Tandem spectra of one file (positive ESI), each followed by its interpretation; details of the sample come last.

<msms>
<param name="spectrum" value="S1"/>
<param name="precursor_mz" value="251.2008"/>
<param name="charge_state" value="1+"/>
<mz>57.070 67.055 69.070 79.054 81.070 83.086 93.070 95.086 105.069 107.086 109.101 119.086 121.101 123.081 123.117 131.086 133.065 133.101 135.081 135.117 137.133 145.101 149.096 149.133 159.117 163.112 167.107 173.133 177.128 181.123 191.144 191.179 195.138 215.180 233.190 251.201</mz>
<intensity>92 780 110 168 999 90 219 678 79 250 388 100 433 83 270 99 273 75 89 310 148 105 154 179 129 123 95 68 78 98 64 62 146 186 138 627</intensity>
<assignment>"C4H9+" "C5H7+" "C5H9+" "C6H7+" "C6H9+" "C6H11+" "C7H9+" "C7H11+" "C8H9+" "C8H11+" "C8H13+" "C9H11+" "C9H13+" "C8H11O+" "C9H15+" "C10H11+" "C9H9O+" "C10H13+" "C9H11O+" "C10H15+" "C10H17+" "" "C10H13O+" "C11H17+" "" "C11H15O+ (C5H12O lost)" "C10H15O2+ (C6H12 lost)" "C13H17+ (C3H10O2 lost)" "C12H17O+ (C4H10O lost)" "C11H17O2+ (C5H10 lost)" "C13H19O+ (C3H8O lost)" "C14H23+ (C2H4O2 lost)" "C12H19O2+ (C4H8 lost)" "C16H23+ (2 H2O lost)" "C16H25O+ (H2O lost)" "precursor"</assignment>
</msms>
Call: Composition C16H27O2+; not identified further. Likely class: Fatty Acyls. RT 11.4 min.

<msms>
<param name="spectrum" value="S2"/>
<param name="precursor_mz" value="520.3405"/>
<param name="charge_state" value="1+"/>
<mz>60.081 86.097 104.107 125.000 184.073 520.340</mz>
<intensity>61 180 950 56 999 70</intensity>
<assignment>"C3H10N+" "C5H12N+" "C5H14NO+" "C2H6O4P+" "C5H15NO4P+" "precursor"</assignment>
</msms>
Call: Lipid: LPC 18:2 (C26H50NO7P, [M+H]+). The chain is known only by its carbons and double bonds. RT 11.5 min.

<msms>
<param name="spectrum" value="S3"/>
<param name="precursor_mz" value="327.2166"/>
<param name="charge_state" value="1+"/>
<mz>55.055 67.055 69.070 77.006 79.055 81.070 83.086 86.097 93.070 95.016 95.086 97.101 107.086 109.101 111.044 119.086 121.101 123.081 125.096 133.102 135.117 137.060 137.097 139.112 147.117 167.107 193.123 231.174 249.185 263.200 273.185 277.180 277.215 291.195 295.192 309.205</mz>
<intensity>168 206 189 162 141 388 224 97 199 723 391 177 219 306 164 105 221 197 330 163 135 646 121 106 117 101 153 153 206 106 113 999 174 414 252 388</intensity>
<assignment>"C4H7+" "C5H7+" "C5H9+" "" "C6H7+" "C6H9+" "C6H11+" "" "C7H9+" "" "C7H11+" "C7H13+" "C8H11+" "C8H13+" "C6H7O2+" "C9H11+" "C9H13+" "C8H11O+" "C8H13O+" "C10H13+" "C10H15+" "C8H9O2+" "C9H13O+" "C9H15O+" "C11H15+" "C10H15O2+" "C12H17O2+" "C16H23O+ (C2H8O4 lost)" "C16H25O2+ (C2H6O3 lost)" "C17H27O2+ (CH2O2 + H2O lost)" "C18H25O2+ (3 H2O lost)" "C17H25O3+ (CH6O2 lost)" "" "C18H27O3+ (2 H2O lost)" "" "C18H29O4+ (H2O lost)"</assignment>
</msms>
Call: Composition C18H31O5+; not identified further. RT 11.5 min.

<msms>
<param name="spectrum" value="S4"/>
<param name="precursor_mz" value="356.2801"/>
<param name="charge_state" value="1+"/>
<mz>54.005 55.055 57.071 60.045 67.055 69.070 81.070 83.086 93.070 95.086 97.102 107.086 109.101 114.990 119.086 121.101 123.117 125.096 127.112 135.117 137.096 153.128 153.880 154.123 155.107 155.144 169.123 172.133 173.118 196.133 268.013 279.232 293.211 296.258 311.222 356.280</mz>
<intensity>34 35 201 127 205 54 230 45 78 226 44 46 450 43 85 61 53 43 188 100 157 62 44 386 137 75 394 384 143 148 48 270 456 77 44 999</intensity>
<assignment>"" "C4H7+" "C4H9+" "C2H6NO+" "C5H7+" "C5H9+" "C6H9+" "C6H11+" "C7H9+" "C7H11+" "C7H13+" "C8H11+" "C8H13+" "" "C9H11+" "C9H13+" "C9H15+" "C8H13O+" "C8H15O+" "C10H15+" "C9H13O+" "C10H17O+" "" "C9H16NO+" "C9H15O2+" "C10H19O+" "C10H17O2+" "C9H18NO2+" "C9H17O3+" "C11H18NO2+" "" "C18H31O2+ (C2H7NO2 lost)" "C18H29O3+ (C2H9NO lost)" "C18H34NO2+ (C2H4O2 lost)" "C18H31O4+ (C2H7N lost)" "precursor"</assignment>
</msms>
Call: Composition C20H38NO4+; not identified further. RT 11.5 min.

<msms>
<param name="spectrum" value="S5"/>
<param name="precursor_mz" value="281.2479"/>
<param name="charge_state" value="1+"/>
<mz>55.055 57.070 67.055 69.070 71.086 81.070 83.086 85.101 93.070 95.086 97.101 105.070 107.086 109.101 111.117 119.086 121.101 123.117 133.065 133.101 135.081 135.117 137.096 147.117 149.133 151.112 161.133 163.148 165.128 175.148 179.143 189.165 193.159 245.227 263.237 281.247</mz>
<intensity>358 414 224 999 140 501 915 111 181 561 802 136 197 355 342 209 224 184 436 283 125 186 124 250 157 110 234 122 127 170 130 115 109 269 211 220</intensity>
<assignment>"C4H7+" "C4H9+" "C5H7+" "C5H9+" "C5H11+" "C6H9+" "C6H11+" "C6H13+" "C7H9+" "C7H11+" "C7H13+" "C8H9+" "C8H11+" "C8H13+" "C8H15+" "C9H11+" "C9H13+" "C9H15+" "" "C10H13+" "C9H11O+" "C10H15+" "C9H13O+" "C11H15+" "C11H17+" "C10H15O+" "" "C12H19+" "C11H17O+" "" "C12H19O+" "" "C13H21O+ (C5H12O lost)" "C18H29+ (2 H2O lost)" "C18H31O+ (H2O lost)" "precursor"</assignment>
</msms>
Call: Composition C18H33O2+; not identified further. RT 11.5 min.

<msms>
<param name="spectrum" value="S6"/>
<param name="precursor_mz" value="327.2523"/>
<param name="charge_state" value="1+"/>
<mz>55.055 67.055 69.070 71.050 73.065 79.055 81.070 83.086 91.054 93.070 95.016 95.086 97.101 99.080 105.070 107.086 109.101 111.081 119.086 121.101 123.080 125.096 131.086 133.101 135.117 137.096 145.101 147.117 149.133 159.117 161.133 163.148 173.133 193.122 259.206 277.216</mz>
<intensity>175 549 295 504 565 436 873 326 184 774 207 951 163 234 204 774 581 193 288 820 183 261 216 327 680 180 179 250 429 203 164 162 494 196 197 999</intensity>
<assignment>"C4H7+" "C5H7+" "C5H9+" "C4H7O+" "C4H9O+" "C6H7+" "C6H9+" "C6H11+" "C7H7+" "C7H9+" "" "C7H11+" "C7H13+" "C6H11O+" "C8H9+" "C8H11+" "C8H13+" "C7H11O+" "C9H11+" "C9H13+" "C8H11O+" "C8H13O+" "C10H11+" "C10H13+" "C10H15+" "C9H13O+" "C11H13+" "C11H15+" "C11H17+" "C12H15+" "C12H17+" "C12H19+" "C13H17+" "" "C18H27O+ (CH8O3 lost)" "C18H29O2+ (CH6O2 lost)"</assignment>
</msms>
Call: C19H35O4+; most likely C19H34O4 as [M+H]+. No structure assigned. Likely class: Fatty Acyls. RT 11.5 min.

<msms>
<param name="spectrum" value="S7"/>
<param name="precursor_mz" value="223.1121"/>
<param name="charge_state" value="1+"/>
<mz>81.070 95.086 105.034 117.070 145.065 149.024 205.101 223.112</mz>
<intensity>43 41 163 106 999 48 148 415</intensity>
<assignment>"C6H9+" "" "C7H5O+" "C9H9+" "C10H9O+ (C6H6 lost)" "" "C16H13+ (H2O lost)" "precursor"</assignment>
</msms>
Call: Composition C16H15O+; not identified further. RT 11.5 min.

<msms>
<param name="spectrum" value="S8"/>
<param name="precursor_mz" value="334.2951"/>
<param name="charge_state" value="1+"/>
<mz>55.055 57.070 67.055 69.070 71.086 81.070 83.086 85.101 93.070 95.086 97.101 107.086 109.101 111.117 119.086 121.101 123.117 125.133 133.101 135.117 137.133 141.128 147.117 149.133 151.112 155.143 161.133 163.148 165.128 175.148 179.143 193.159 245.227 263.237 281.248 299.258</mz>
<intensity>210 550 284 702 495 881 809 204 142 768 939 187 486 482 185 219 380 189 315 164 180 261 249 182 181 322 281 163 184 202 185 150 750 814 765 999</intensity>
<assignment>"C4H7+" "C4H9+" "C5H7+" "C5H9+" "C5H11+" "C6H9+" "C6H11+" "" "" "C7H11+" "C7H13+" "" "C8H13+" "" "" "" "" "" "" "" "" "" "" "" "" "" "" "" "" "" "" "" "C18H29+ (H11NO4 lost)" "C18H31O+ (H9NO3 lost)" "C18H33O2+ (2 H2O + NH3 lost)" "C18H35O3+ (H2O + NH3 lost)"</assignment>
</msms>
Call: Tentative: 9,10-Dihydroxystearic acid (C18H36O4, [M+NH4]+), C(CCCC(=O)O)CCCC(O)C(O)CCCCCCCC, or a close isomer. The spectrum does not place double bonds or branches. Class: Fatty Acyls. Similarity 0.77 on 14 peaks. RT 11.5 min.

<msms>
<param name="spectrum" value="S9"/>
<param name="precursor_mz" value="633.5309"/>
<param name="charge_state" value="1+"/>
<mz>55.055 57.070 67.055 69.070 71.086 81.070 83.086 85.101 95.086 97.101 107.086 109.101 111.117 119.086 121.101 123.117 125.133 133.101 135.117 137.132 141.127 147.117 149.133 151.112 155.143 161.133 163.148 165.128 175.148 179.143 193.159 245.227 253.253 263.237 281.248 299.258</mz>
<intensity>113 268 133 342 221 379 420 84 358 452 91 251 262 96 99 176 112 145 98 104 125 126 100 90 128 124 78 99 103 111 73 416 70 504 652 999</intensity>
<assignment>"C4H7+" "C4H9+" "C5H7+" "C5H9+" "C5H11+" "C6H9+" "C6H11+" "C6H13+" "C7H11+" "C7H13+" "C8H11+" "C8H13+" "C8H15+" "C9H11+" "C9H13+" "C9H15+" "C9H17+" "C10H13+" "C10H15+" "C10H17+" "C9H17O+" "C11H15+" "C11H17+" "C10H15O+" "C10H19O+" "C12H17+" "C12H19+" "C11H17O+" "C13H19+" "C12H19O+" "C13H21O+" "C18H29+" "C17H33O+" "C18H31O+" "C18H33O2+" "C18H35O3+"</assignment>
</msms>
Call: Composition C36H73O8+; not identified further. Likely class: Fatty Acyls. RT 11.6 min.

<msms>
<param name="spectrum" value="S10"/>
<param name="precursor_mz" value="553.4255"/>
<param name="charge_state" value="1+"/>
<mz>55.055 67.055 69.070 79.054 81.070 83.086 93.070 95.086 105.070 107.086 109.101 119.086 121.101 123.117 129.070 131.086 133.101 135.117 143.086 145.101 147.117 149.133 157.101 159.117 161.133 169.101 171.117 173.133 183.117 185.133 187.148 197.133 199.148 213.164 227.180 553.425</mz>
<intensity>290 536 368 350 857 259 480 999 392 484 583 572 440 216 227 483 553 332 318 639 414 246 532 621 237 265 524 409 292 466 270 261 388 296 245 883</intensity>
<assignment>"C4H7+" "C5H7+" "C5H9+" "C6H7+" "C6H9+" "C6H11+" "C7H9+" "C7H11+" "C8H9+" "C8H11+" "C8H13+" "C9H11+" "C9H13+" "C9H15+" "C10H9+" "C10H11+" "C10H13+" "C10H15+" "C11H11+" "C11H13+" "C11H15+" "C11H17+" "C12H13+" "C12H15+" "C12H17+" "C13H13+" "C13H15+" "C13H17+" "C14H15+" "C14H17+" "C14H19+" "C15H17+" "C15H19+" "C16H21+" "C17H23+" "precursor"</assignment>
</msms>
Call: Ion formula probably C36H57O4+. RT 11.6 min.

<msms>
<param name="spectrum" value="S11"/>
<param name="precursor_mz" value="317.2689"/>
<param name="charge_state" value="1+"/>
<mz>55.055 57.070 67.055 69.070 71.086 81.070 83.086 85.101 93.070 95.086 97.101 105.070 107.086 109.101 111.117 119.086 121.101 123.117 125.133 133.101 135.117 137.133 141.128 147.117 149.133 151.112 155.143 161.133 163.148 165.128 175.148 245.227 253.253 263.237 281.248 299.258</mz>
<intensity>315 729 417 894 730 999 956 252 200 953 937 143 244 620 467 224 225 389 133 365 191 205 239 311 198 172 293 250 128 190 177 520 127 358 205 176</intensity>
<assignment>"C4H7+" "C4H9+" "C5H7+" "C5H9+" "C5H11+" "C6H9+" "C6H11+" "" "" "C7H11+" "C7H13+" "" "" "C8H13+" "" "" "" "" "" "" "" "" "" "" "" "" "" "" "" "" "" "" "" "C18H31O+ (3 H2O lost)" "" ""</assignment>
</msms>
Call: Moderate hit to 9,10-Dihydroxystearic acid, CCCCCCCCC(O)C(O)CCCCCCCC(=O)O; C18H36O4 as [M+H]+. The formula is firmer than the structure. Lipid shorthand: FA 18:0;O2. Chain isomers are possible. Compound class: Fatty Acyls. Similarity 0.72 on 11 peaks. RT 11.6 min.

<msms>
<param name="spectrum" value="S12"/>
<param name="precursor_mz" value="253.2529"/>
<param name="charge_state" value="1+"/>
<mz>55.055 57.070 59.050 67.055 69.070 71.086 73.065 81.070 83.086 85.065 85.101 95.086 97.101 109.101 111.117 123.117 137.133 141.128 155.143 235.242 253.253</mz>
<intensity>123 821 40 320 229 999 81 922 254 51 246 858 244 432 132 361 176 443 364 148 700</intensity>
<assignment>"C4H7+" "C4H9+" "C3H7O+" "C5H7+" "C5H9+" "C5H11+" "C4H9O+" "C6H9+" "C6H11+" "C5H9O+" "C6H13+" "C7H11+" "C7H13+" "C8H13+" "C8H15+" "C9H15+" "C10H17+" "C9H17O+" "C10H19O+ (C7H14 lost)" "C17H31+ (H2O lost)" "precursor"</assignment>
</msms>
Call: Composition C17H33O+; not identified further. Likely class: Fatty Acyls. RT 11.6 min.

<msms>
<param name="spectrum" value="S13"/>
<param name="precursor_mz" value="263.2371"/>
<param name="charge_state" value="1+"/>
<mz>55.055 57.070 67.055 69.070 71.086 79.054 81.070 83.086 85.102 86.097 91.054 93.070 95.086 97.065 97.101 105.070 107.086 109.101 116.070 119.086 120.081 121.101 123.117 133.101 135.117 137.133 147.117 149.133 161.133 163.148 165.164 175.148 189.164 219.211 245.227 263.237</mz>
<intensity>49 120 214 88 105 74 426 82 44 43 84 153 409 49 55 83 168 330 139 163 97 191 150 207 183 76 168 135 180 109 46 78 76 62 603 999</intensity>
<assignment>"C4H7+" "C4H9+" "C5H7+" "C5H9+" "C5H11+" "C6H7+" "C6H9+" "C6H11+" "C6H13+" "" "C7H7+" "C7H9+" "C7H11+" "C6H9O+" "C7H13+" "C8H9+" "C8H11+" "C8H13+" "" "C9H11+" "" "C9H13+" "C9H15+" "C10H13+" "C10H15+" "C10H17+" "C11H15+" "C11H17+" "C12H17+" "C12H19+" "C12H21+ (C6H10O lost)" "C13H19+ (C5H12O lost)" "C14H21+ (C4H10O lost)" "C16H27+ (C2H4O lost)" "C18H29+ (H2O lost)" "precursor"</assignment>
</msms>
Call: Precursor ion composition C18H31O+; no structure assigned. May be an in-source fragment of S8. RT 11.6 min.

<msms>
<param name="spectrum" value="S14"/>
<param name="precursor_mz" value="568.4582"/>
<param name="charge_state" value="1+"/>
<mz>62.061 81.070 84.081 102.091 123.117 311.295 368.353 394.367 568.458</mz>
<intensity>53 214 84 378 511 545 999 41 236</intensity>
<assignment>"C2H8NO+" "C6H9+" "C5H10N+" "C5H12NO+" "C9H15+" "C20H39O2+" "C23H46NO2+" "C25H48NO2+" "precursor"</assignment>
</msms>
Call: Composition C33H62NO6+; not identified further. Likely class: Fatty Acyls. RT 11.6 min.

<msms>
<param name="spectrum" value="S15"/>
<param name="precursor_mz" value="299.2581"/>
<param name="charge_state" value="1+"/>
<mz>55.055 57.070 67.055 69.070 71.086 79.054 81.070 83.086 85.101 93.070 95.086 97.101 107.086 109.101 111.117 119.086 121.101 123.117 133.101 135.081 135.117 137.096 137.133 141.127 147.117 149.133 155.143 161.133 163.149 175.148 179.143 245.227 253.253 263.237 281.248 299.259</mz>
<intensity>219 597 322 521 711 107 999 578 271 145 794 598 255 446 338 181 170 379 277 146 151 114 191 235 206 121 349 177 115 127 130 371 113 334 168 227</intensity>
<assignment>"C4H7+" "C4H9+" "C5H7+" "C5H9+" "C5H11+" "C6H7+" "C6H9+" "C6H11+" "C6H13+" "C7H9+" "C7H11+" "C7H13+" "C8H11+" "C8H13+" "C8H15+" "C9H11+" "C9H13+" "C9H15+" "C10H13+" "C9H11O+" "C10H15+" "C9H13O+" "C10H17+" "C9H17O+" "C11H15+" "C11H17+" "C10H19O+" "C12H17+" "C12H19+" "" "" "C18H29+ (3 H2O lost)" "C17H33O+ (CH2O2 lost)" "C18H31O+ (2 H2O lost)" "C18H33O2+ (H2O lost)" "precursor"</assignment>
</msms>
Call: Composition C18H35O3+; not identified further. Likely class: Fatty Acyls. RT 11.6 min.

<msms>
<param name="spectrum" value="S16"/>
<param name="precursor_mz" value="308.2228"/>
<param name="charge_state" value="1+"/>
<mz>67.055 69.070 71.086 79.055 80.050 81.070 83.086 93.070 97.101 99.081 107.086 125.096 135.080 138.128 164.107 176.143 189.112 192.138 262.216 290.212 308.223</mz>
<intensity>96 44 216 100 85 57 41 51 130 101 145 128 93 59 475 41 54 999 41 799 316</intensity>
<assignment>"C5H7+" "C5H9+" "C5H11+" "C6H7+" "C5H6N+" "C6H9+" "C6H11+" "C7H9+" "C7H13+" "C6H11O+" "C8H11+" "C8H13O+" "C9H11O+" "C9H16N+" "C10H14NO+" "C12H18N+" "" "C12H18NO+" "C17H28NO+ (CH2O2 lost)" "C18H28NO2+ (H2O lost)" "precursor"</assignment>
</msms>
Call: C18H30NO3+; most likely C18H29NO3 as [M+H]+. No structure assigned. RT 11.6 min.

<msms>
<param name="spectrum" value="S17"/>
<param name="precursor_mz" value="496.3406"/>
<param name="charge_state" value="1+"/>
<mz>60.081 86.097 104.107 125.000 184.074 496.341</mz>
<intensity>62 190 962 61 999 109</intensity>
<assignment>"C3H10N+" "C5H12N+" "C5H14NO+" "C2H6O4P+" "C5H15NO4P+" "precursor"</assignment>
</msms>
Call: Lipid: LPC 16:0 (C24H50NO7P, [M+H]+). The spectrum gives chain length, not branching or attachment site. RT 11.7 min.

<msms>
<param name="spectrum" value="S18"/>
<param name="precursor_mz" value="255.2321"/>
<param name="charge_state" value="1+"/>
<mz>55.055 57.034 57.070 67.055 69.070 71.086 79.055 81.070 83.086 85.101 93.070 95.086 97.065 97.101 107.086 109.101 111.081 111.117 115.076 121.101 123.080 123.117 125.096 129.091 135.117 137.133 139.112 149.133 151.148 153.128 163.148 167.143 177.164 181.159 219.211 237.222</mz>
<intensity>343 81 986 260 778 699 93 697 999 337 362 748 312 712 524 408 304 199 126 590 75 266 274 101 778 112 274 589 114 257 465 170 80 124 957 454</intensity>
<assignment>"C4H7+" "C3H5O+" "C4H9+" "C5H7+" "C5H9+" "C5H11+" "C6H7+" "C6H9+" "C6H11+" "C6H13+" "C7H9+" "C7H11+" "C6H9O+" "C7H13+" "C8H11+" "C8H13+" "C7H11O+" "C8H15+" "C6H11O2+" "C9H13+" "C8H11O+" "C9H15+" "C8H13O+" "C7H13O2+" "C10H15+" "C10H17+" "C9H15O+" "" "C11H19+" "C10H17O+" "" "C11H19O+ (C5H12O lost)" "C13H21+ (C3H10O2 lost)" "C12H21O+ (C4H10O lost)" "C16H27+ (2 H2O lost)" "C16H29O+ (H2O lost)"</assignment>
</msms>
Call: Composition C16H31O2+; not identified further. RT 11.7 min.

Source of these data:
Organism or sample type: Bacteroides thetaiotaomicron
Instrument: Q Exactive
Study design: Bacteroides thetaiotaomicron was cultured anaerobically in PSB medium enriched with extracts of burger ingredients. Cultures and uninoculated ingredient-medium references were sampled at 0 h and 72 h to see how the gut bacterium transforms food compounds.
Medium: PSB
Treatment: Tomato extract
Time: 0 h
Extract: C18 SPE, methanol-water (1:1)
Method: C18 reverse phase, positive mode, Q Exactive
Strain: VPI-5482
Project: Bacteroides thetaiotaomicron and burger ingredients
